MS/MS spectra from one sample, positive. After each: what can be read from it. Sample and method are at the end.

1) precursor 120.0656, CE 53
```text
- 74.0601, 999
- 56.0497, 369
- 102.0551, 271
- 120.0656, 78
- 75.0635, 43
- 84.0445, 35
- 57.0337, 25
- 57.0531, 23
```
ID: Main product ions: 74.0601 C3H8NO+, 56.0497 C3H6N+. The ion is C4H10NO3+. Class: Carboxylic acids and derivatives. tR 874 s.

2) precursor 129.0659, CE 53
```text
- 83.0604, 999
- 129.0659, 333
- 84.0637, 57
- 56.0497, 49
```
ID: Peaks explained: 83.0604 C4H7N2+, 56.0497 C3H6N+. The ion is C5H9N2O2+. Class: Carboxylic acids and derivatives. tR 869 s.
Structure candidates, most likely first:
  Glutamine, NC(=O)CCC(N)C(=O)O as [M+H-H2O]+, p=0.30
  2-Amino-4-cyanobutanoic acid, N#CCCC(N)C(=O)O as [M+H]+, p=0.17
  5-amino-3,4-dihydro-2H-pyrrole-2-carboxylic acid, NC1=NC(C(=O)O)CC1 as [M+H]+, p=0.06
  none of these, p=0.47

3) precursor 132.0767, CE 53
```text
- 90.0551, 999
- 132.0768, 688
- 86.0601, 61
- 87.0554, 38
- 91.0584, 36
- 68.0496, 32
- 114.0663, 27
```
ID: The ion is C4H10N3O2+. Class: Carboxylic acids and derivatives. tR 869 s.

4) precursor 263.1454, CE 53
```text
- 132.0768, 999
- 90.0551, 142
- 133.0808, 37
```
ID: The ion is C8H19N6O4+. Class: Carboxylic acids and derivatives. tR 870 s.

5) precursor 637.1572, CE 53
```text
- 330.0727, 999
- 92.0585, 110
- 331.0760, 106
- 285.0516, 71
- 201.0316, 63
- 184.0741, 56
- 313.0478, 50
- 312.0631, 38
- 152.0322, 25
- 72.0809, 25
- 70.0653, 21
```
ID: The ion is C20H34N6NaO12S2+. tR 877 s.

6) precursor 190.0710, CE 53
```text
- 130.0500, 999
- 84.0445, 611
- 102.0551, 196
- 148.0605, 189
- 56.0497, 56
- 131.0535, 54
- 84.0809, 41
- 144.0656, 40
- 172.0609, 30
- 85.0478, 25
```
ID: Peaks explained: 130.0500 C5H8NO3+, 84.0445 C4H6NO+. Putatively N-acetyl-dl-glutamic acid (C7H11NO5, [M+H]+): CC(=O)NC(CCC(=O)O)C(=O)O A positional isomer or stereoisomer could give the same spectrum. (Organic acids and derivatives / Carboxylic acids and derivatives). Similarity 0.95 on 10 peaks. tR 878 s.

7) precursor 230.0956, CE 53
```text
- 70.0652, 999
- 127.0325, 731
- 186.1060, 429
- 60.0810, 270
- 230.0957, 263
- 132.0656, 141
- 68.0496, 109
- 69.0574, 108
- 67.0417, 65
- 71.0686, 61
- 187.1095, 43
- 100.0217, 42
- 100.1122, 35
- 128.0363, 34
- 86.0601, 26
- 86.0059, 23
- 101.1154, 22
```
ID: The ion is C9H16N3O2S+. Class: Carboxylic acids and derivatives. tR 879 s.

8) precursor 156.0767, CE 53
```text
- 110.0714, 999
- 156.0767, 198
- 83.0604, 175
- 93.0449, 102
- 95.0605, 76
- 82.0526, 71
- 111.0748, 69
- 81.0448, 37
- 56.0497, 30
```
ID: [M+H]+, C6H9N3O2, NC(Cc1c[nH]cn1)C(=O)O, histidine [level 2]. Compound class: Organic acids and derivatives / Carboxylic acids and derivatives. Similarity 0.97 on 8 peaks. tR 882 s.

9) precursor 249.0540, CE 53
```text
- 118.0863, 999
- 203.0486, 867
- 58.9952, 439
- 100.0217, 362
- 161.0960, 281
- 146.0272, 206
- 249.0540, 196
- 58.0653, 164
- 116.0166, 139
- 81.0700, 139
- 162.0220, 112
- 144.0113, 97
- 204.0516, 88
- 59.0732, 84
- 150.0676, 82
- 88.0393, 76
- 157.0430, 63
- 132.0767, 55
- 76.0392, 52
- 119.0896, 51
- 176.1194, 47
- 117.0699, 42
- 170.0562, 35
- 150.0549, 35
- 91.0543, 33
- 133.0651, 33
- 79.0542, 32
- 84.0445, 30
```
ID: Fragments: 203.0486 C7H11N2O3S+, 118.0863 C5H12NO2+, 58.9952 C2H3S+. Ion C8H13N2O5S+, likely [M+H]+ of C8H12N2O5S; structure open. Class: Carboxylic acids and derivatives. tR 863 s.
Structure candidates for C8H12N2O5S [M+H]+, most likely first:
  CC1(C(=O)O)NC(C(=O)NCC(=O)O)CS1 (in silico), p=0.11
  O=C(O)CNC(=O)C1CSCC(C(=O)O)N1 (in silico), p=0.08
  none of these, p=0.81

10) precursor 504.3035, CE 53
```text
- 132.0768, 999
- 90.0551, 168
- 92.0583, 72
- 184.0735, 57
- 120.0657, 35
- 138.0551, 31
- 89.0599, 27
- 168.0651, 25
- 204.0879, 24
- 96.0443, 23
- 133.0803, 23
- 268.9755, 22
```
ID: Unassigned. tR 872 s.

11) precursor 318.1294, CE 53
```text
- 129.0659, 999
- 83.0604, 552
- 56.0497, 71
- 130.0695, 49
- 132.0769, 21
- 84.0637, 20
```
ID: Formula C12H19N3O7 ([M+H]+), rings plus double bonds: 5. No structure assigned. tR 867 s.

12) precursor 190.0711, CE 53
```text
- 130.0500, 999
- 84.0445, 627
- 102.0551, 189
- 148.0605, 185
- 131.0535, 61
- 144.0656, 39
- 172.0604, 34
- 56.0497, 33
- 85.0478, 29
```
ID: Peaks explained: 172.0604 C7H10NO4+, 148.0605 C5H10NO4+, 144.0656 C6H10NO3+, 130.0500 C5H8NO3+, 102.0551 C4H8NO2+, 84.0445 C4H6NO+. N-acetyl-dl-glutamic acid, C7H11NO5, [M+H]+, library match (level 2). SMILES C(C)(=O)NC(CCC(=O)O)C(=O)O. Class: Organic acids and derivatives > Carboxylic acids and derivatives. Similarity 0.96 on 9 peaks. tR 854 s.

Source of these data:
Mass spectrometer: Thermo Q Exactive Orbitrap
Method: MS/MS positive mode
Run type: pooled QC
Run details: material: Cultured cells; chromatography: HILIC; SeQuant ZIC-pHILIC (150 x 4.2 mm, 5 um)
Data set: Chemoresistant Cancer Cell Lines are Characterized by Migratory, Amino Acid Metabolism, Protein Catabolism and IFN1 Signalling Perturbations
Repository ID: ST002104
